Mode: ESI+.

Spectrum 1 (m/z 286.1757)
106.0500 ... 2%; 116.0707 ... 100% C5H10NO2+; 117.0698 ... 3%; 120.0818 ... 3%; 129.1025 ... 7% C6H13N2O+; 143.1177 ... 19% C7H15N2O+; 157.0961 ... 4%; 171.1130 ... 17% C8H15N2O2+; 286.1722 ... 12%
Call: C13H24N3O4+; most likely C13H23N3O4 as [M+H]+. No structure assigned. Estimated probability 0.97. Elutes at 2.0 min.
Ranked candidates for C13H23N3O4 [M+H]+: Ala-Val-Pro, CC(N)C(=O)NC(C(=O)N1CCCC1C(=O)O)C(C)C: 0.05 | CC(C)CC(N)C(=O)NCC(=O)N1CCCC1C(=O)O: 0.05 | Gly-Leu-Pro, CC(C)CC(NC(=O)CN)C(=O)N1CCCC1C(=O)O: 0.04 | none of these: 0.86

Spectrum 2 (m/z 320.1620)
104.0525 ... 17% C4H10NS+; 172.1138 ... 44%; 173.1122 ... 10% C8H17N2S+; 187.0720 ... 8% C7H11N2O4+; 189.1250 ... 20% C8H17N2O3+; 217.1361 ... 100% C10H21N2OS+; 245.1289 ... 98% C11H21N2O2S+ loss of C2H5NO2; 246.1271 ... 8% C10H20N3O2S+ loss of C3H6O2; 318.1593 ... 7%; 320.1634 ... 45%
Call: C13H26N3O4S+; most likely C13H25N3O4S as [M+H]+. No structure assigned. Estimated probability 0.96. Elutes at 1.4 min.
Ranked candidates for C13H25N3O4S [M+H]+: Met-Leu-Gly, CSCCC(N)C(=O)NC(CC(C)C)C(=O)NCC(=O)O: 0.12 | Met-Ile-Gly, CCC(C)C(NC(=O)C(N)CCSC)C(=O)NCC(=O)O: 0.11 | none of these: 0.77

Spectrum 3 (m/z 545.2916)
203.1037 ... 14%; 215.1386 ... 100% C10H19N2O3+; 230.1132 ... 63% C9H16N3O4+; 244.1291 ... 27% C10H18N3O4+; 316.1878 ... 43%; 317.1865 ... 10% C18H25N2O3+; 331.1598 ... 63%; 332.1462 ... 21% C13H22N3O7+; 527.2812 ... 33% C23H39N6O8+ loss of H2O; 545.2910 ... 96% C23H41N6O9+ precursor
Call: C23H41N6O9+; most likely C23H40N6O9 as [M+H]+. No structure assigned. Estimated probability 0.94. Elutes at 1.5 min.
Ranked candidates for C23H40N6O9 [M+H]+: CC(C)C(NC(=O)C1CCCN1C(=O)C(NC(=O)C(CCC(N)=O)NC(=O)C(N)C(C)O)C(C)O)C(=O)O (in silico): 0.19 | none of these: 0.81

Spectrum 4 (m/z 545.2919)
203.1020 ... 46%; 215.1378 ... 100% C10H19N2O3+; 230.1117 ... 70%; 244.1280 ... 47% C10H18N3O4+; 316.1867 ... 28%; 331.1607 ... 60% C13H23N4O6+; 332.1413 ... 18%; 332.1662 ... 13%; 527.2814 ... 26% C23H39N6O8+ loss of H2O; 545.2924 ... 92% C23H41N6O9+ precursor
Call: C23H41N6O9+; most likely C23H40N6O9 as [M+H]+. No structure assigned. Estimated probability 0.96. Elutes at 1.5 min.
Ranked candidates for C23H40N6O9 [M+H]+: CC(C)C(NC(=O)C1CCCN1C(=O)C(NC(=O)C(CCC(N)=O)NC(=O)C(N)C(C)O)C(C)O)C(=O)O (in silico): 0.11 | CCC(C)C(N)C(=O)NC(C(=O)NC(C(=O)NC(CC(N)=O)C(=O)N1CCCC1C(=O)O)C(C)O)C(C)O: 0.09 | none of these: 0.80

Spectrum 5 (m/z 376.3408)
85.1028 ... 14% C6H13+; 111.1159 ... 15% C8H15+; 170.1862 ... 9%; 265.2505 ... 11% C18H33O+; 267.2714 ... 77%; 285.2880 ... 12%; 295.1421 ... 9%; 341.3044 ... 100% C21H41O3+ loss of H2O + NH3; 342.2979 ... 27% C20H40NO3+ loss of CH6O; 359.3164 ... 81% C21H43O4+ loss of NH3
Call: Composition C21H46NO4+; not identified further. Estimated probability 1.00. Elutes at 7.9 min.

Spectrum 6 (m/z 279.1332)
116.0702 ... 35% C5H10NO2+; 120.0818 ... 4% C8H10N+; 136.0740 ... 32% C8H10NO+; 137.0762 ... 3%; 175.0829 ... 2%; 200.0738 ... 2%; 220.1001 ... 2%; 262.1057 ... 6% C14H16NO4+ loss of NH3; 263.1084 ... 3%; 279.1318 ... 100% C14H19N2O4+ precursor
Call: [M+H]+ of C14H18N2O4. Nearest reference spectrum tyrosyl-proline, NC(Cc1ccc(O)cc1)C(=O)N1CCCC1C(=O)O; the fit is partial, so an isomer is as likely. Elutes at 0.9 min.

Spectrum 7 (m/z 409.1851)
146.0569 ... 5% C4H8N3O3+; 159.0881 ... 3%; 188.0691 ... 100% C11H10NO2+; 189.0707 ... 8%; 205.0959 ... 94% C11H13N2O2+; 206.1008 ... 11%
Call: Composition C22H25N4O4+; not identified further. Estimated probability 0.99. Elutes at 1.0 min.

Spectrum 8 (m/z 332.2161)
86.0971 ... 9% C5H12N+; 187.1422 ... 30% C9H19N2O2+; 201.1215 ... 10% C9H17N2O3+; 203.1001 ... 7% C8H15N2O4+; 215.1371 ... 100% C10H19N2O3+; 216.1406 ... 16%; 219.1329 ... 54% C9H19N2O4+; 229.1187 ... 10% C10H17N2O4+; 314.2039 ... 10% C15H28N3O4+ loss of H2O; 332.2158 ... 49%
Call: C15H30N3O5+; most likely C15H29N3O5 as [M+H]+. No structure assigned. Class: Polypeptides. Estimated probability 0.96. Elutes at 2.2 min.
Ranked candidates for C15H29N3O5 [M+H]+: Leu-Thr-Val, CC(C)CC(N)C(=O)NC(C(=O)NC(C(=O)O)C(C)C)C(C)O: 0.18 | Ile-Thr-Val, CCC(C)C(N)C(=O)NC(C(=O)NC(C(=O)O)C(C)C)C(C)O: 0.09 | none of these: 0.73

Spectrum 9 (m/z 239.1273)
77.0407 ... 9%; 94.0651 ... 7%; 105.0322 ... 18% C7H5O+; 106.0369 ... 18%; 162.9944 ... 4%; 163.0748 ... 100% C10H11O2+ loss of C3H8O2; 163.1862 ... 3%; 164.0810 ... 16%; 182.0831 ... 5%; 210.0765 ... 6%
Call: C13H19O4+; most likely C13H18O4 as [M+H]+. No structure assigned. Class: Benzene and substituted derivatives. Estimated probability 0.97. Elutes at 4.1 min.
Ranked candidates for C13H18O4 [M+H]+: 1-(2-hydroxypropoxy)propan-2-yl benzoate, CC(O)COCC(C)OC(=O)c1ccccc1: 0.30 | 3-(3-hydroxypropoxy)propyl benzoate, O=C(OCCCOCCCO)c1ccccc1: 0.12 | 2-(2-hydroxypropoxy)propyl benzoate, CC(O)COC(C)COC(=O)c1ccccc1: 0.06 | 1-(1-hydroxypropan-2-yloxy)propan-2-yl benzoate, CC(CO)OCC(C)OC(=O)c1ccccc1: 0.06 | 2-(1-hydroxypropan-2-yloxy)propyl benzoate, CC(CO)OC(C)COC(=O)c1ccccc1: 0.03 | none of these: 0.43

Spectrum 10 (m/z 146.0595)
118.0650 ... 41% C8H8N+ loss of CO; 119.0684 ... 7%; 128.0432 ... 1%; 146.0598 ... 100% C9H8NO+ precursor
Call: Composition C9H8NO+; not identified further. Estimated probability 0.99. Elutes at 1.1 min.

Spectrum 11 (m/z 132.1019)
86.0945 ... 67% C5H12N+ loss of CH2O2; 97.9947 ... 11%; 116.0692 ... 10% C5H10NO2+ loss of CH4; 132.1030 ... 100% C6H14NO2+ precursor
Call: C6H14NO2+; most likely C6H13NO2 as [M+H]+. No structure assigned. Estimated probability 0.93. Elutes at 5.3 min.
Ranked candidates for C6H13NO2 [M+H]+: Leucine, CC(C)CC(N)C(=O)O: 0.34 | Isoleucine, CCC(C)C(N)C(=O)O: 0.04 | none of these: 0.62

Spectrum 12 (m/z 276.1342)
110.0711 ... 4% C5H8N3+; 116.0709 ... 24% C5H10NO2+; 120.0803 ... 26% C8H10N+; 188.0704 ... 5% C11H10NO2+ loss of C3H8N2O; 231.1115 ... 34% C13H15N2O2+ loss of CH3NO; 232.1138 ... 5%; 259.1064 ... 100% C14H15N2O3+ loss of NH3; 260.1069 ... 17%; 266.1234 ... 6%; 276.1316 ... 28% C14H18N3O3+ precursor
Call: Composition C14H18N3O3+; not identified further. Estimated probability 1.00. Elutes at 1.8 min.
Ranked candidates for C14H17N3O3 [M+H]+: Cyclo(S-Phe-S-Gln), NC(=O)CCC1NC(=O)C(Cc2ccccc2)NC1=O: 0.30 | none of these: 0.70

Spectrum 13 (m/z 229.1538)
110.0815 ... 3%; 116.0696 ... 59% C5H10NO2+; 129.1009 ... 4% C6H13N2O+; 141.1008 ... 6% C7H13N2O+ loss of C4H8O2; 147.1027 ... 3% C7H15O3+ loss of C4H6N2; 180.0378 ... 3%; 201.1236 ... 5% C9H17N2O3+ loss of C2H4; 211.1087 ... 22%; 212.1107 ... 5%; 229.1529 ... 100% C11H21N2O3+ precursor
Call: C11H21N2O3+; most likely C11H20N2O3 as [M+H]+. No structure assigned. Estimated probability 0.91. Elutes at 1.6 min.

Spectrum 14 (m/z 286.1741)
110.0704 ... 16% C5H8N3+; 116.0708 ... 81% C5H10NO2+; 127.0870 ... 31% C6H11N2O+; 143.1185 ... 13% C7H15N2O+; 155.0811 ... 48% C7H11N2O2+; 171.1109 ... 31% C8H15N2O2+; 212.1191 ... 20%; 229.1519 ... 30% C11H21N2O3+ loss of C2H3NO; 257.1360 ... 17%; 286.1736 ... 100% C13H24N3O4+ precursor
Call: C13H24N3O4+; most likely C13H23N3O4 as [M+H]+. No structure assigned. Estimated probability 0.95. Elutes at 1.0 min.
Ranked candidates for C13H23N3O4 [M+H]+: Gly-Leu-Pro, CC(C)CC(NC(=O)CN)C(=O)N1CCCC1C(=O)O: 0.16 | Gly-Ile-Pro, CCC(C)C(NC(=O)CN)C(=O)N1CCCC1C(=O)O: 0.07 | none of these: 0.77

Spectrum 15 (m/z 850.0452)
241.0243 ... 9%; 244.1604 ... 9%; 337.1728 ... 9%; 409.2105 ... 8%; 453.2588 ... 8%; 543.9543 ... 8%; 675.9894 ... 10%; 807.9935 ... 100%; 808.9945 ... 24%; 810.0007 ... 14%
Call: No annotation. Elutes at 4.8 min.

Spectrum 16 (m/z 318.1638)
86.0967 ... 18% C5H12N+; 116.0692 ... 13% C5H10NO2+; 159.0750 ... 11% C6H11N2O3+; 173.1271 ... 32% C8H17N2O2+; 187.0694 ... 22% C7H11N2O4+; 201.1224 ... 62% C9H17N2O3+; 205.0798 ... 41% C7H13N2O5+; 229.1174 ... 100% C10H17N2O4+ loss of C3H7NO2; 302.1696 ... 16%; 318.1653 ... 63% C13H24N3O6+ precursor
Call: C13H24N3O6+; most likely C13H23N3O6 as [M+H]+. No structure assigned. Estimated probability 0.99. Elutes at 0.8 min.

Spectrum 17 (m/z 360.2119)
86.0968 ... 10% C5H12N+; 110.0722 ... 11% C5H8N3+; 116.0697 ... 18% C5H10NO2+; 199.1794 ... 56% C11H23N2O+; 227.1744 ... 100% C12H23N2O2+; 228.1778 ... 13%; 247.1270 ... 20% C10H19N2O5+; 358.1502 ... 11%; 358.2031 ... 12%; 360.2133 ... 36% C16H30N3O6+ precursor
Call: C16H30N3O6+; most likely C16H29N3O6 as [M+H]+. No structure assigned. Estimated probability 0.96. Elutes at 1.6 min.
Ranked candidates for C16H29N3O6 [M+H]+: Leu-Leu-Asp, CC(C)CC(N)C(=O)NC(CC(C)C)C(=O)NC(CC(=O)O)C(=O)O: 0.11 | Ile-Ile-Asp, CCC(C)C(N)C(=O)NC(C(=O)NC(CC(=O)O)C(=O)O)C(C)CC: 0.10 | Leu-Ile-Asp, CCC(C)C(NC(=O)C(N)CC(C)C)C(=O)NC(CC(=O)O)C(=O)O: 0.10 | Ile-Leu-Asp, CCC(C)C(N)C(=O)NC(CC(C)C)C(=O)NC(CC(=O)O)C(=O)O: 0.10 | none of these: 0.59

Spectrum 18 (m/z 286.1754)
86.0971 ... 4% C5H12N+; 110.0725 ... 3%; 116.0715 ... 100% C5H10NO2+; 117.0753 ... 3%; 120.0822 ... 4% C8H10N+; 129.0977 ... 2%; 143.1167 ... 19% C7H15N2O+; 171.1134 ... 15% C8H15N2O2+; 172.1184 ... 3%; 286.1754 ... 15% C13H24N3O4+ precursor
Call: C13H24N3O4+; most likely C13H23N3O4 as [M+H]+. No structure assigned. Estimated probability 0.94. Elutes at 2.0 min.
Ranked candidates for C13H23N3O4 [M+H]+: Gly-Leu-Pro, CC(C)CC(NC(=O)CN)C(=O)N1CCCC1C(=O)O: 0.26 | Gly-Ile-Pro, CCC(C)C(NC(=O)CN)C(=O)N1CCCC1C(=O)O: 0.11 | CC(C)CC(N)C(=O)NCC(=O)N1CCCC1C(=O)O: 0.05 | none of these: 0.58

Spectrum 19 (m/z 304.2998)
91.0556 ... 12% C7H7+; 92.0554 ... 2%; 93.0625 ... 1%; 107.0851 ... 1% C8H11+; 212.1048 ... 1%; 212.2013 ... 2%; 212.2382 ... 16% C14H30N+ loss of C7H8; 213.2319 ... 2%; 302.2208 ... 1%; 304.2990 ... 100% C21H38N+ precursor
Call: Benzododecinium, CCCCCCCCCCCC[N+](C)(C)Cc1ccccc1 or a close isomer (C21H38N, [M]+). Estimated probability 0.92. Elutes at 5.8 min.
Ranked candidates for C21H38N [M]+: Benzododecinium, CCCCCCCCCCCC[N+](C)(C)Cc1ccccc1: 0.92 | none of these: 0.08

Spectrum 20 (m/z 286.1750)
116.0706 ... 100% C5H10NO2+; 117.0746 ... 4%; 143.1179 ... 17% C7H15N2O+; 171.1121 ... 22% C8H15N2O2+; 185.1616 ... 7%; 213.1577 ... 12% C11H21N2O2+ loss of C2H3NO2; 286.1738 ... 13% C13H24N3O4+ precursor
Call: C13H24N3O4+; most likely C13H23N3O4 as [M+H]+. No structure assigned. Estimated probability 0.99. Elutes at 0.9 min.
Ranked candidates for C13H23N3O4 [M+H]+: Ala-Val-Pro, CC(N)C(=O)NC(C(=O)N1CCCC1C(=O)O)C(C)C: 0.05 | CC(C)CC(N)C(=O)NCC(=O)N1CCCC1C(=O)O: 0.05 | Gly-Leu-Pro, CC(C)CC(NC(=O)CN)C(=O)N1CCCC1C(=O)O: 0.04 | none of these: 0.86

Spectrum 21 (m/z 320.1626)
104.0519 ... 13% C4H10NS+; 172.1153 ... 44% C9H18NS+; 187.0692 ... 7% C7H11N2O4+; 189.1226 ... 27% C8H17N2O3+; 217.1347 ... 100%; 218.1440 ... 10%; 245.1307 ... 71% C11H21N2O2S+ loss of C2H5NO2; 246.1349 ... 10%; 247.1310 ... 10%; 320.1629 ... 32% C13H26N3O4S+ precursor
Call: C13H26N3O4S+; most likely C13H25N3O4S as [M+H]+. No structure assigned. Class: Carboxylic acids and derivatives. Estimated probability 0.96. Elutes at 1.4 min.
Ranked candidates for C13H25N3O4S [M+H]+: Met-Leu-Gly, CSCCC(N)C(=O)NC(CC(C)C)C(=O)NCC(=O)O: 0.12 | Met-Ile-Gly, CCC(C)C(NC(=O)C(N)CCSC)C(=O)NCC(=O)O: 0.11 | none of these: 0.77

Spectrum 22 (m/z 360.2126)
148.0587 ... 10% C5H10NO4+; 185.1634 ... 41% C10H21N2O+; 186.1676 ... 7%; 199.1797 ... 7% C11H23N2O+; 213.1587 ... 100% C11H21N2O2+; 214.1633 ... 12%; 227.1738 ... 13% C12H23N2O2+; 247.1281 ... 18% C10H19N2O5+; 261.1427 ... 5% C11H21N2O5+ loss of C5H9NO; 360.2109 ... 41% C16H30N3O6+ precursor
Call: C16H30N3O6+; most likely C16H29N3O6 as [M+H]+. No structure assigned. Estimated probability 0.99. Elutes at 0.9 min.
Ranked candidates for C16H29N3O6 [M+H]+: Leu-Val-Glu, CC(C)CC(N)C(=O)NC(C(=O)NC(CCC(=O)O)C(=O)O)C(C)C: 0.07 | Val-Leu-Glu, CC(C)CC(NC(=O)C(N)C(C)C)C(=O)NC(CCC(=O)O)C(=O)O: 0.05 | none of these: 0.88

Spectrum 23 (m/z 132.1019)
86.0966 ... 29% C5H12N+ loss of CH2O2; 87.0901 ... 20%; 132.1014 ... 100% C6H14NO2+ precursor
Call: C6H14NO2+; most likely C6H13NO2 as [M+H]+. No structure assigned. Estimated probability 0.98. Elutes at 9.2 min.
Ranked candidates for C6H13NO2 [M+H]+: Leucine, CC(C)CC(N)C(=O)O: 0.09 | Isoleucine, CCC(C)C(N)C(=O)O: 0.08 | none of these: 0.83

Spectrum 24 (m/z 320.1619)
104.0542 ... 15% C4H10NS+; 172.1129 ... 38% C12H14N+; 173.1152 ... 8%; 189.1245 ... 15% C8H17N2O3+; 201.1271 ... 10%; 217.1347 ... 89%; 218.1375 ... 8%; 245.1321 ... 100% C11H21N2O2S+ loss of C2H5NO2; 318.1696 ... 11%; 320.1607 ... 21% C13H26N3O4S+ precursor
Call: C13H26N3O4S+; most likely C13H25N3O4S as [M+H]+. No structure assigned. Estimated probability 0.96. Elutes at 1.4 min.
Ranked candidates for C13H25N3O4S [M+H]+: Met-Leu-Gly, CSCCC(N)C(=O)NC(CC(C)C)C(=O)NCC(=O)O: 0.12 | Met-Ile-Gly, CCC(C)C(NC(=O)C(N)CCSC)C(=O)NCC(=O)O: 0.11 | none of these: 0.77

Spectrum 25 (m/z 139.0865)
109.0775 ... 6% C6H9N2+ loss of CH2O; 110.1015 ... 2%; 121.0759 ... 26% C7H9N2+ loss of H2O; 139.0858 ... 100% C7H11N2O+ precursor
Call: C7H11N2O+; most likely C7H10N2O as [M+H]+. No structure assigned. Estimated probability 0.92. Elutes at 4.8 min.
Ranked candidates for C7H10N2O [M+H]+: (2-prop-2-enyl-1H-imidazol-5-yl)methanol, C=CCc1ncc(CO)[nH]1: 0.15 | (5-ethenyl-1-methylimidazol-2-yl)methanol, C=Cc1cnc(CO)n1C: 0.05 | [2-(methylamino)-3-pyridinyl]methanol, CNc1ncccc1CO: 0.05 | (5,6-dimethylpyrazin-2-yl)methanol, Cc1ncc(CO)nc1C: 0.04 | none of these: 0.71

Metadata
Organism: Staphylococcus caprae
MS platform: maXis
This injection: extract: methanol; medium: Tryptic Soy Broth; setting: healthy human skin isolate; material: bacterial culture supernatant extract
Project: Staphylococcus healthy skin isolates
Accession: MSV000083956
